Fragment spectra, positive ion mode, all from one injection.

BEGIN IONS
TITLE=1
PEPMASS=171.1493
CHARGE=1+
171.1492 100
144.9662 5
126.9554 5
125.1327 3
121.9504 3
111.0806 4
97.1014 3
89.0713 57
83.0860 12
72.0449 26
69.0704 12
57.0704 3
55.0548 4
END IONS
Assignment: Ion C9H19N2O+, likely [M+H]+ of C9H18N2O; structure open. RT 3.2 min.
Peak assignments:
m/z 55.0548 C4H7+ (C5H12N2O lost)
m/z 57.0704 C4H9+ (C5H10N2O lost)
m/z 69.0704 C5H9+ (C4H10N2O lost)
m/z 72.0449 C3H6NO+ (C6H13N lost)
m/z 83.0860 C6H11+ (C3H8N2O lost)
m/z 89.0713 C3H9N2O+ (C6H10 lost)
m/z 97.1014 C7H13+ (C2H6N2O lost)
m/z 111.0806 C7H11O+ (C2H8N2 lost)
m/z 171.1492 precursor
Candidates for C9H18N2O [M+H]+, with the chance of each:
0.49 3-Cyclohexyl-1,1-dimethylurea, CN(C)C(=O)NC1CCCCC1
0.51 none of these

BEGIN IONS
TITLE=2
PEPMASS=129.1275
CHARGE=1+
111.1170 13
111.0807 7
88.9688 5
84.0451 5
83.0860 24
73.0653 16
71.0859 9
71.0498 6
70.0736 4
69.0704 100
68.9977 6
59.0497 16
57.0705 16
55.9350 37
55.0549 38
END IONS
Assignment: Ion C8H17O+, likely [M+H]+ of C8H16O; structure open. RT 2.8 min.
Peak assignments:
m/z 55.0549 C4H7+ (C4H10O lost)
m/z 57.0705 C4H9+ (C4H8O lost)
m/z 59.0497 C3H7O+ (C5H10 lost)
m/z 69.0704 C5H9+ (C3H8O lost)
m/z 71.0498 C4H7O+ (C4H10 lost)
m/z 71.0859 C5H11+ (C3H6O lost)
m/z 73.0653 C4H9O+ (C4H8 lost)
m/z 83.0860 C6H11+ (C2H6O lost)
m/z 111.1170 C8H15+ (H2O lost)
Candidates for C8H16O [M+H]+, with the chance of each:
0.09 1-Octen-3-ol, C=CC(O)CCCCC
0.04 2,5-dimethylhexanal, CC(C)CCC(C)C=O
0.03 2-methylheptanal, CCCCCC(C)C=O
0.84 none of these

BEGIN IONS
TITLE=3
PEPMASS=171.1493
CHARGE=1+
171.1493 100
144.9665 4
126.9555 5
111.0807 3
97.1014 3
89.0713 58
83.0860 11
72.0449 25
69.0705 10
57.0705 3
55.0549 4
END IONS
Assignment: Ion C9H19N2O+, likely [M+H]+ of C9H18N2O; structure open. RT 2.9 min.
Peak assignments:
m/z 55.0549 C4H7+ (C5H12N2O lost)
m/z 57.0705 C4H9+ (C5H10N2O lost)
m/z 69.0705 C5H9+ (C4H10N2O lost)
m/z 72.0449 C3H6NO+ (C6H13N lost)
m/z 83.0860 C6H11+ (C3H8N2O lost)
m/z 89.0713 C3H9N2O+ (C6H10 lost)
m/z 97.1014 C7H13+ (C2H6N2O lost)
m/z 111.0807 C7H11O+ (C2H8N2 lost)
m/z 171.1493 precursor
Candidates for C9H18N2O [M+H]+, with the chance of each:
0.49 3-Cyclohexyl-1,1-dimethylurea, CN(C)C(=O)NC1CCCCC1
0.51 none of these

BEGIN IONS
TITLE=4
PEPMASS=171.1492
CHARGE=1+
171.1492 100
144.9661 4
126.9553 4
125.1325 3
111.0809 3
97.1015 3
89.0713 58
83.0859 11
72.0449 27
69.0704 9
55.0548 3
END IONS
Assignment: Ion C9H19N2O+, likely [M+H]+ of C9H18N2O; structure open. RT 2.8 min.
Peak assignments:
m/z 55.0548 C4H7+ (C5H12N2O lost)
m/z 69.0704 C5H9+ (C4H10N2O lost)
m/z 72.0449 C3H6NO+ (C6H13N lost)
m/z 83.0859 C6H11+ (C3H8N2O lost)
m/z 89.0713 C3H9N2O+ (C6H10 lost)
m/z 97.1015 C7H13+ (C2H6N2O lost)
m/z 111.0809 C7H11O+ (C2H8N2 lost)
m/z 171.1492 precursor
Candidates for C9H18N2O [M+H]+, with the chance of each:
0.49 3-Cyclohexyl-1,1-dimethylurea, CN(C)C(=O)NC1CCCCC1
0.51 none of these

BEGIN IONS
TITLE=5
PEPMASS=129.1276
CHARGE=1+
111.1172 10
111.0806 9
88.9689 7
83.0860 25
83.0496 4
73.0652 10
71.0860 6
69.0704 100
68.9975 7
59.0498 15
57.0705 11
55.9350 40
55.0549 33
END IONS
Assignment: Ion C8H17O+, likely [M+H]+ of C8H16O; structure open. RT 2.9 min.
Peak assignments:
m/z 55.0549 C4H7+ (C4H10O lost)
m/z 57.0705 C4H9+ (C4H8O lost)
m/z 59.0498 C3H7O+ (C5H10 lost)
m/z 69.0704 C5H9+ (C3H8O lost)
m/z 71.0860 C5H11+ (C3H6O lost)
m/z 73.0652 C4H9O+ (C4H8 lost)
m/z 83.0860 C6H11+ (C2H6O lost)
m/z 111.1172 C8H15+ (H2O lost)
Candidates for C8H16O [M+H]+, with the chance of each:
0.09 1-Octen-3-ol, C=CC(O)CCCCC
0.04 2,5-dimethylhexanal, CC(C)CCC(C)C=O
0.03 2-methylheptanal, CCCCCC(C)C=O
0.84 none of these

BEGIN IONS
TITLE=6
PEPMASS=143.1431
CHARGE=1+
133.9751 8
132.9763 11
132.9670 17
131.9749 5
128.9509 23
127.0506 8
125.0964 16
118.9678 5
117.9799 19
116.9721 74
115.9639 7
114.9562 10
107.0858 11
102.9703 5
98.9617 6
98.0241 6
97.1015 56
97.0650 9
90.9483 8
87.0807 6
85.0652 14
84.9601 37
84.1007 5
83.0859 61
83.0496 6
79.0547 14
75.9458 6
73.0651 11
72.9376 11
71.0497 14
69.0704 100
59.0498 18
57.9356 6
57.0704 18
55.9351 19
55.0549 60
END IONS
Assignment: Ion C9H19O+, likely [M+H]+ of C9H18O; structure open. RT 2.7 min.
Peak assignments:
m/z 55.0549 C4H7+ (C5H12O lost)
m/z 57.0704 C4H9+ (C5H10O lost)
m/z 59.0498 C3H7O+ (C6H12 lost)
m/z 69.0704 C5H9+ (C4H10O lost)
m/z 71.0497 C4H7O+ (C5H12 lost)
m/z 73.0651 C4H9O+ (C5H10 lost)
m/z 83.0859 C6H11+ (C3H8O lost)
m/z 85.0652 C5H9O+ (C4H10 lost)
m/z 87.0807 C5H11O+ (C4H8 lost)
m/z 97.1015 C7H13+ (C2H6O lost)

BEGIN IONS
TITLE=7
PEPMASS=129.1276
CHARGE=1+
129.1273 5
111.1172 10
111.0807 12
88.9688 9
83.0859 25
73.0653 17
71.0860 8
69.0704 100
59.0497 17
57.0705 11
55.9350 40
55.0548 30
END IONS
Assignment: Ion C8H17O+, likely [M+H]+ of C8H16O; structure open. RT 3.1 min.
Peak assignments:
m/z 55.0548 C4H7+ (C4H10O lost)
m/z 57.0705 C4H9+ (C4H8O lost)
m/z 59.0497 C3H7O+ (C5H10 lost)
m/z 69.0704 C5H9+ (C3H8O lost)
m/z 71.0860 C5H11+ (C3H6O lost)
m/z 73.0653 C4H9O+ (C4H8 lost)
m/z 83.0859 C6H11+ (C2H6O lost)
m/z 111.1172 C8H15+ (H2O lost)
m/z 129.1273 precursor
Candidates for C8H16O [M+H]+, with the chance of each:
0.09 1-Octen-3-ol, C=CC(O)CCCCC
0.04 2,5-dimethylhexanal, CC(C)CCC(C)C=O
0.03 2-methylheptanal, CCCCCC(C)C=O
0.84 none of these

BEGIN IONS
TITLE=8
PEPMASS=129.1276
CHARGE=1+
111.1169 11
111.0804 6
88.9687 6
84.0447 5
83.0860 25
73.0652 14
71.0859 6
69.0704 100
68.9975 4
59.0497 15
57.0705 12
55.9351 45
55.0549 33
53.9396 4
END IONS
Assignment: Ion C8H17O+, likely [M+H]+ of C8H16O; structure open. RT 3.0 min.
Peak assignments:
m/z 55.0549 C4H7+ (C4H10O lost)
m/z 57.0705 C4H9+ (C4H8O lost)
m/z 59.0497 C3H7O+ (C5H10 lost)
m/z 69.0704 C5H9+ (C3H8O lost)
m/z 71.0859 C5H11+ (C3H6O lost)
m/z 73.0652 C4H9O+ (C4H8 lost)
m/z 83.0860 C6H11+ (C2H6O lost)
m/z 111.1169 C8H15+ (H2O lost)
Candidates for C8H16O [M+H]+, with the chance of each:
0.09 1-Octen-3-ol, C=CC(O)CCCCC
0.04 2,5-dimethylhexanal, CC(C)CCC(C)C=O
0.03 2-methylheptanal, CCCCCC(C)C=O
0.84 none of these

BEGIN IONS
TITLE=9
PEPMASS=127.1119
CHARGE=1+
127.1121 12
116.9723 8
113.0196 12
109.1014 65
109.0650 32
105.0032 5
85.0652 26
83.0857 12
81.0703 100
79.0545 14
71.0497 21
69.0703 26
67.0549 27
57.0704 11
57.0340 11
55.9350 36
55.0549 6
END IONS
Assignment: Ion C8H15O+, likely [M+H]+ of C8H14O; structure open. RT 3.2 min.
Peak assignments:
m/z 55.0549 C4H7+ (C4H8O lost)
m/z 57.0340 C3H5O+ (C5H10 lost)
m/z 57.0704 C4H9+ (C4H6O lost)
m/z 67.0549 C5H7+ (C3H8O lost)
m/z 69.0703 C5H9+ (C3H6O lost)
m/z 71.0497 C4H7O+ (C4H8 lost)
m/z 79.0545 C6H7+ (C2H8O lost)
m/z 81.0703 C6H9+ (C2H6O lost)
m/z 83.0857 C6H11+ (C2H4O lost)
m/z 85.0652 C5H9O+ (C3H6 lost)
m/z 109.1014 C8H13+ (H2O lost)
m/z 127.1121 precursor

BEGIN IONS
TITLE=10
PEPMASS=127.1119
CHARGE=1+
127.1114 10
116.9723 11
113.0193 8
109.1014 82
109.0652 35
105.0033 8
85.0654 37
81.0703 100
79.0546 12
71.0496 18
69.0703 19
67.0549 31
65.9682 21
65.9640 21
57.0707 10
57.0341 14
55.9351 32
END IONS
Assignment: Ion C8H15O+, likely [M+H]+ of C8H14O; structure open. RT 3.3 min.
Peak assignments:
m/z 57.0341 C3H5O+ (C5H10 lost)
m/z 57.0707 C4H9+ (C4H6O lost)
m/z 67.0549 C5H7+ (C3H8O lost)
m/z 69.0703 C5H9+ (C3H6O lost)
m/z 71.0496 C4H7O+ (C4H8 lost)
m/z 79.0546 C6H7+ (C2H8O lost)
m/z 81.0703 C6H9+ (C2H6O lost)
m/z 85.0654 C5H9O+ (C3H6 lost)
m/z 109.1014 C8H13+ (H2O lost)
m/z 127.1114 precursor

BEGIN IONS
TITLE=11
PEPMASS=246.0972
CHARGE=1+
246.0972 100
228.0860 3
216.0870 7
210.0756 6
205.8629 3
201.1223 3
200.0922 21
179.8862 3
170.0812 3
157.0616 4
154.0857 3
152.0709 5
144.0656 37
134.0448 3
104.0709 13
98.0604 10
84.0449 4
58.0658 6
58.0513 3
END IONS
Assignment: Ion formula C10H16NO6+; adduct and structure open. Likely class: Carboxylic acids and derivatives. RT 2.7 min.
Peak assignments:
m/z 58.0658 C3H8N+ (C7H8O6 lost)
m/z 84.0449 C4H6NO+ (C6H10O5 lost)
m/z 98.0604 C5H8NO+ (C5H8O5 lost)
m/z 104.0709 C4H10NO2+ (C6H6O4 lost)
m/z 134.0448 C4H8NO4+ (C6H8O2 lost)
m/z 144.0656 C6H10NO3+ (C4H6O3 lost)
m/z 152.0709 C8H10NO2+ (C2H6O4 lost)
m/z 154.0857 C8H12NO2+ (C2H4O4 lost)
m/z 170.0812 C8H12NO3+ (C2H4O3 lost)
m/z 200.0922 C9H14NO4+ (CH2O2 lost)
m/z 216.0870 C9H14NO5+ (CH2O lost)
m/z 246.0972 precursor

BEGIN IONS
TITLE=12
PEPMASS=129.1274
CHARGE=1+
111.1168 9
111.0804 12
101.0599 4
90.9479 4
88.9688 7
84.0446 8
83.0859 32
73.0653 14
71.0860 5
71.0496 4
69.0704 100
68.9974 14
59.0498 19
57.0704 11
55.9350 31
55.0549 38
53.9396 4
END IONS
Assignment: Ion C8H17O+, likely [M+H]+ of C8H16O; structure open. RT 2.7 min.
Peak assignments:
m/z 55.0549 C4H7+ (C4H10O lost)
m/z 57.0704 C4H9+ (C4H8O lost)
m/z 59.0498 C3H7O+ (C5H10 lost)
m/z 69.0704 C5H9+ (C3H8O lost)
m/z 71.0496 C4H7O+ (C4H10 lost)
m/z 71.0860 C5H11+ (C3H6O lost)
m/z 73.0653 C4H9O+ (C4H8 lost)
m/z 83.0859 C6H11+ (C2H6O lost)
m/z 111.1168 C8H15+ (H2O lost)
Candidates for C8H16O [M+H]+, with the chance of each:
0.09 1-Octen-3-ol, C=CC(O)CCCCC
0.04 2,5-dimethylhexanal, CC(C)CCC(C)C=O
0.03 2-methylheptanal, CCCCCC(C)C=O
0.84 none of these

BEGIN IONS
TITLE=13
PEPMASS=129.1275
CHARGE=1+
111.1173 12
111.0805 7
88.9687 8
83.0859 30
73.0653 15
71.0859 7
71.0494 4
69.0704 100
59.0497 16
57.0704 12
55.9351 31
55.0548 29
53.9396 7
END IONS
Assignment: Ion C8H17O+, likely [M+H]+ of C8H16O; structure open. RT 3.3 min.
Peak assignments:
m/z 55.0548 C4H7+ (C4H10O lost)
m/z 57.0704 C4H9+ (C4H8O lost)
m/z 59.0497 C3H7O+ (C5H10 lost)
m/z 69.0704 C5H9+ (C3H8O lost)
m/z 71.0494 C4H7O+ (C4H10 lost)
m/z 71.0859 C5H11+ (C3H6O lost)
m/z 73.0653 C4H9O+ (C4H8 lost)
m/z 83.0859 C6H11+ (C2H6O lost)
m/z 111.1173 C8H15+ (H2O lost)
Candidates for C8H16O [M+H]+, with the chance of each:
0.09 1-Octen-3-ol, C=CC(O)CCCCC
0.04 2,5-dimethylhexanal, CC(C)CCC(C)C=O
0.03 2-methylheptanal, CCCCCC(C)C=O
0.84 none of these

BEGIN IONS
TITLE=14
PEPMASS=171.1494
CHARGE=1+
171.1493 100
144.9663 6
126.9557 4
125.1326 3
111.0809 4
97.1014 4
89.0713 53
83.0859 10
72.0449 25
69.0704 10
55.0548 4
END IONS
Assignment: Ion C9H19N2O+, likely [M+H]+ of C9H18N2O; structure open. RT 3.0 min.
Peak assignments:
m/z 55.0548 C4H7+ (C5H12N2O lost)
m/z 69.0704 C5H9+ (C4H10N2O lost)
m/z 72.0449 C3H6NO+ (C6H13N lost)
m/z 83.0859 C6H11+ (C3H8N2O lost)
m/z 89.0713 C3H9N2O+ (C6H10 lost)
m/z 97.1014 C7H13+ (C2H6N2O lost)
m/z 111.0809 C7H11O+ (C2H8N2 lost)
m/z 171.1493 precursor
Candidates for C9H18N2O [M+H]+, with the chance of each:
0.49 3-Cyclohexyl-1,1-dimethylurea, CN(C)C(=O)NC1CCCCC1
0.51 none of these

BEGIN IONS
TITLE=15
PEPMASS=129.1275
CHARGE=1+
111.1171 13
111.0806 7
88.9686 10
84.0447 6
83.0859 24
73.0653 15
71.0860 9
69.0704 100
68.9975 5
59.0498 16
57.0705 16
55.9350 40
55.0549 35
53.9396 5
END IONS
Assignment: Ion C8H17O+, likely [M+H]+ of C8H16O; structure open. RT 3.2 min.
Peak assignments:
m/z 55.0549 C4H7+ (C4H10O lost)
m/z 57.0705 C4H9+ (C4H8O lost)
m/z 59.0498 C3H7O+ (C5H10 lost)
m/z 69.0704 C5H9+ (C3H8O lost)
m/z 71.0860 C5H11+ (C3H6O lost)
m/z 73.0653 C4H9O+ (C4H8 lost)
m/z 83.0859 C6H11+ (C2H6O lost)
m/z 111.1171 C8H15+ (H2O lost)
Candidates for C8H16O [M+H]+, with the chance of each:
0.09 1-Octen-3-ol, C=CC(O)CCCCC
0.04 2,5-dimethylhexanal, CC(C)CCC(C)C=O
0.03 2-methylheptanal, CCCCCC(C)C=O
0.84 none of these

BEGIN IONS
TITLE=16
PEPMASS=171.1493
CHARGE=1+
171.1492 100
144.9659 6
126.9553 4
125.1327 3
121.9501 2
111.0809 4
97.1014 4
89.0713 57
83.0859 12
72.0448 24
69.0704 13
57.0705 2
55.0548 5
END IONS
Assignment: Ion C9H19N2O+, likely [M+H]+ of C9H18N2O; structure open. RT 3.3 min.
Peak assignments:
m/z 55.0548 C4H7+ (C5H12N2O lost)
m/z 57.0705 C4H9+ (C5H10N2O lost)
m/z 69.0704 C5H9+ (C4H10N2O lost)
m/z 72.0448 C3H6NO+ (C6H13N lost)
m/z 83.0859 C6H11+ (C3H8N2O lost)
m/z 89.0713 C3H9N2O+ (C6H10 lost)
m/z 97.1014 C7H13+ (C2H6N2O lost)
m/z 111.0809 C7H11O+ (C2H8N2 lost)
m/z 171.1492 precursor
Candidates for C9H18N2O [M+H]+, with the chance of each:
0.49 3-Cyclohexyl-1,1-dimethylurea, CN(C)C(=O)NC1CCCCC1
0.51 none of these

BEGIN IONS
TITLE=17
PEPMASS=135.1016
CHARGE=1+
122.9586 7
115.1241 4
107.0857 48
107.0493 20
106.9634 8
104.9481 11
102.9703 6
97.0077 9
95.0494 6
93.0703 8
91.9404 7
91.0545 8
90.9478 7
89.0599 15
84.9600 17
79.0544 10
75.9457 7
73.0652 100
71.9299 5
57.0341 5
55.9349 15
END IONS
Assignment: Ion C6H15O3+, likely [M+H]+ of C6H14O3; structure open. RT 2.8 min.
Peak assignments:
m/z 57.0341 C3H5O+ (C3H10O2 lost)
m/z 73.0652 C4H9O+ (C2H6O2 lost)
m/z 89.0599 C4H9O2+ (C2H6O lost)
Candidates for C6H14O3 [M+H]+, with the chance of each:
0.51 2-(2-Ethoxyethoxy)ethanol, CCOCCOCCO
0.49 none of these

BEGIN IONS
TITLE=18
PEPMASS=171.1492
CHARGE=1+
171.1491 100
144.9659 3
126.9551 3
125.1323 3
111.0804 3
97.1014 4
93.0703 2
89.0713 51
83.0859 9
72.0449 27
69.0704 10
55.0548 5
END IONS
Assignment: Ion C9H19N2O+, likely [M+H]+ of C9H18N2O; structure open. RT 2.7 min.
Peak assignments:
m/z 55.0548 C4H7+ (C5H12N2O lost)
m/z 69.0704 C5H9+ (C4H10N2O lost)
m/z 72.0449 C3H6NO+ (C6H13N lost)
m/z 83.0859 C6H11+ (C3H8N2O lost)
m/z 89.0713 C3H9N2O+ (C6H10 lost)
m/z 93.0703 C7H9+ (C2H10N2O lost)
m/z 97.1014 C7H13+ (C2H6N2O lost)
m/z 111.0804 C7H11O+ (C2H8N2 lost)
m/z 171.1491 precursor
Candidates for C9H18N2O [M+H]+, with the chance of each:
0.49 3-Cyclohexyl-1,1-dimethylurea, CN(C)C(=O)NC1CCCCC1
0.51 none of these

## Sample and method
Sample origin: Pavona decussata
Mass spectrometer: ThermoTM Q-ExactiveTM mass spectrometer
Preparation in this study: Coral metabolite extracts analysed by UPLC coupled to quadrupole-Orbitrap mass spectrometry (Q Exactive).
Study design: Thermal stress bleaching of the coral Pavona decussata was modelled by heating aquarium water from 26 C to 35 C. Metabolite extracts were compared between groups by LC-MS.
Material: coral
Study: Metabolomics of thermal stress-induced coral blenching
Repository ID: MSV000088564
